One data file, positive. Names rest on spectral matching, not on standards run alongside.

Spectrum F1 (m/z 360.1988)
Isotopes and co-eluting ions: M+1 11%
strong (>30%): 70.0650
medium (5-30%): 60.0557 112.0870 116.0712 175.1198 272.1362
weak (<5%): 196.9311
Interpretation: Ion C13H26N7O5+, likely [M+H]+ of C13H25N7O5; structure open. Estimated probability 0.97. RT 14.6 min. Energy setting: 50.
Assigned peaks: 70.0650 = C4H8N+ | 112.0870 = C5H10N3+ | 116.0712 = C5H10NO2+

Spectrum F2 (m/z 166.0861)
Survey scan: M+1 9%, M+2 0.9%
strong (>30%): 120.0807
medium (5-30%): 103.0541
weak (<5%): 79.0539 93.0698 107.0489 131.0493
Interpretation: Putatively Phenylalanine (C9H11NO2, [M+H]+): c1cccc(CC(N)C(=O)O)c1. RT 14.6 min. Energy setting: 50.
Assigned peaks: 79.0539 = C6H7+ loss of C3H5NO2 | 93.0698 = C7H9+ loss of C2H3NO2 | 103.0541 = C8H7+ loss of CH5NO2 | 107.0489 = C7H7O+ loss of C2H5NO | 120.0807 = C8H10N+ loss of CH2O2 | 131.0493 = C9H7O+ loss of H2O + NH3

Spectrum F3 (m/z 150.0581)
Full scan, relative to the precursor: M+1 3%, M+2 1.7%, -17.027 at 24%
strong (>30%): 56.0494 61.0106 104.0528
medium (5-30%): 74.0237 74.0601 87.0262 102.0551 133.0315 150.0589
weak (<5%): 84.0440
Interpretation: Methionine, C5H11NO2S, [M+H]+, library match (level 2). SMILES CSCCC(N)C(=O)O. Belongs to Carboxylic acids and derivatives. RT 14.6 min. Energy setting: 50.
Assigned peaks: 56.0494 = C3H6N+ loss of C2H6O2S | 61.0106 = C2H5S+ loss of C3H7NO2 | 74.0237 = C2H4NO2+ loss of C3H8S | 74.0601 = C3H8NO+ loss of C2H4OS | 84.0440 = C4H6NO+ loss of CH6OS | 87.0262 = C4H7S+ loss of CH5NO2 | 102.0551 = C4H8NO2+ loss of CH4S | 104.0528 = C4H10NS+ loss of CH2O2 | 133.0315 = C5H9O2S+ loss of NH3 | 150.0589 = C5H12NO2S+ precursor

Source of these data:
Organism: Escherichia coli
Instrument: Thermo Orbitrap Exploris 240
Dose: 4x MIC
Time: 0 h
Strain: clinical isolate
Material: culture supernatant
Dataset: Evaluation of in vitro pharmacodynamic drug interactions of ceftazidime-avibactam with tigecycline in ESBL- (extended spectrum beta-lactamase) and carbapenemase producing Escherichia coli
